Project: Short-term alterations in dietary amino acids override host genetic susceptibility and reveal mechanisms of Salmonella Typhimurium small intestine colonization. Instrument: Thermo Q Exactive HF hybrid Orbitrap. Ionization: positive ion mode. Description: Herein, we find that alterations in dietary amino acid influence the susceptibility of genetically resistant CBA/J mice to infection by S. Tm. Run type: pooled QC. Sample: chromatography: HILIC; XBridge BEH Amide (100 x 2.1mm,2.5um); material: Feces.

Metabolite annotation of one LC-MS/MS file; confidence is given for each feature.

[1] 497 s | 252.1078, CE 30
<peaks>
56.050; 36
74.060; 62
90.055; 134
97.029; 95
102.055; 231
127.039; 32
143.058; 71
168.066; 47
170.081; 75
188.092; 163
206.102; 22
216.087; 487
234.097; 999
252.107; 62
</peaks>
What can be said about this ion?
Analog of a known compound (O=CC(NCC(O)CO)C(O)C(O)C(O)CO); mass difference -2.0157, -H2. So [M+H]+ of C9H17NO7. The link is tentative.
Peaks: 74.060 C3H8NO+ | 90.055 C3H8NO2+ | 97.029 C5H5O2+ | 102.055 C4H8NO2+ | 127.039 C6H7O3+ | 168.066 C8H10NO3+ (CH8O4 lost) | 170.081 C8H12NO3+ (CH6O4 lost) | 188.092 C8H14NO4+ (CH2O2 + H2O lost) | 216.087 C9H14NO5+ (2 H2O lost) | 234.097 C9H16NO6+ (H2O lost) | 252.107 C9H18NO7+ (precursor)

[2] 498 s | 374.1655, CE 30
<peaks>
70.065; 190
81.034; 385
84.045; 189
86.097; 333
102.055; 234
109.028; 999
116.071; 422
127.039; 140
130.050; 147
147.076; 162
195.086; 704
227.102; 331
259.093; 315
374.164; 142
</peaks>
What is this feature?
Ion formula C13H28NO11+; adduct and structure open. Estimated probability 0.99.
Peaks: 81.034 C5H5O+ | 109.028 C6H5O2+ | 127.039 C6H7O3+ | 195.086 C7H15O6+ | 374.164 C13H28NO11+ (precursor)

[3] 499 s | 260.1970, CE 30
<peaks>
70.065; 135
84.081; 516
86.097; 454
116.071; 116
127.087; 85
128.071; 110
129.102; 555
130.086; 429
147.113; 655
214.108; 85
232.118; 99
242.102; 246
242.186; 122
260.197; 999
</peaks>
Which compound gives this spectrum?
Ion formula C12H26N3O3+; adduct and structure open. Estimated probability 1.00.
Peaks: 70.065 C4H8N+ | 84.081 C5H10N+ | 86.097 C5H12N+ | 116.071 C5H10NO2+ | 127.087 C6H11N2O+ | 128.071 C6H10NO2+ | 129.102 C6H13N2O+ | 130.086 C6H12NO2+ | 147.113 C6H15N2O2+ | 242.186 C12H24N3O2+ (H2O lost) | 260.197 C12H26N3O3+ (precursor)

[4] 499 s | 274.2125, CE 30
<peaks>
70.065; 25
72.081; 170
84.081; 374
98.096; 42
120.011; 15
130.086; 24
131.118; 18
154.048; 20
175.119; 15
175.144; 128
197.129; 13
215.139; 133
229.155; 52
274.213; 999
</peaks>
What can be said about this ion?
Ion formula probably C13H28N3O3+. Estimated probability 0.70.
Peaks: 70.065 C4H8N+ | 72.081 C4H10N+ | 84.081 C5H10N+ | 98.096 C6H12N+ | 130.086 C6H12NO2+ | 131.118 C6H15N2O+ | 175.144 C8H19N2O2+ (C5H9NO lost) | 215.139 C10H19N2O3+ (C3H9N lost) | 229.155 C11H21N2O3+ (C2H7N lost) | 274.213 C13H28N3O3+ (precursor)

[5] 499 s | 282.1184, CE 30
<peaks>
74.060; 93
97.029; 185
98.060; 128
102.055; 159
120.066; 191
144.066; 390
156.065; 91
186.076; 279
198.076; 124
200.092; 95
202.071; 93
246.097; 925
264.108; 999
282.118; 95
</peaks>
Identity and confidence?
Likely formula C10H19NO8 ([M+H]+, ion C10H20NO8+). Estimated probability 1.00.
Peaks: 74.060 C3H8NO+ | 97.029 C5H5O2+ | 98.060 C5H8NO+ | 102.055 C4H8NO2+ | 120.066 C4H10NO3+ | 144.066 C6H10NO3+ | 156.065 C7H10NO3+ | 186.076 C8H12NO4+ (C2H8O4 lost) | 198.076 C9H12NO4+ (CH8O4 lost) | 200.092 C9H14NO4+ (CH6O4 lost) | 202.071 C8H12NO5+ (C2H8O3 lost) | 246.097 C10H16NO6+ (2 H2O lost) | 264.108 C10H18NO7+ (H2O lost) | 282.118 C10H20NO8+ (precursor)
Possible structures for C10H19NO8 [M+H]+ (probability): CC(O)C(NCC1(O)OCC(O)C(O)C1O)C(=O)O, p=0.09 | CC(O)C(NCC(=O)C(O)C(O)C(O)CO)C(=O)O, p=0.06 | CC(O)C(NC(C=O)C(O)C(O)C(O)CO)C(=O)O (in silico), p=0.06 | N-(1-Deoxy-1-fructosyl)threonine, CC(O)C(NCC1(O)OC(CO)C(O)C1O)C(=O)O, p=0.04 | something else, p=0.75
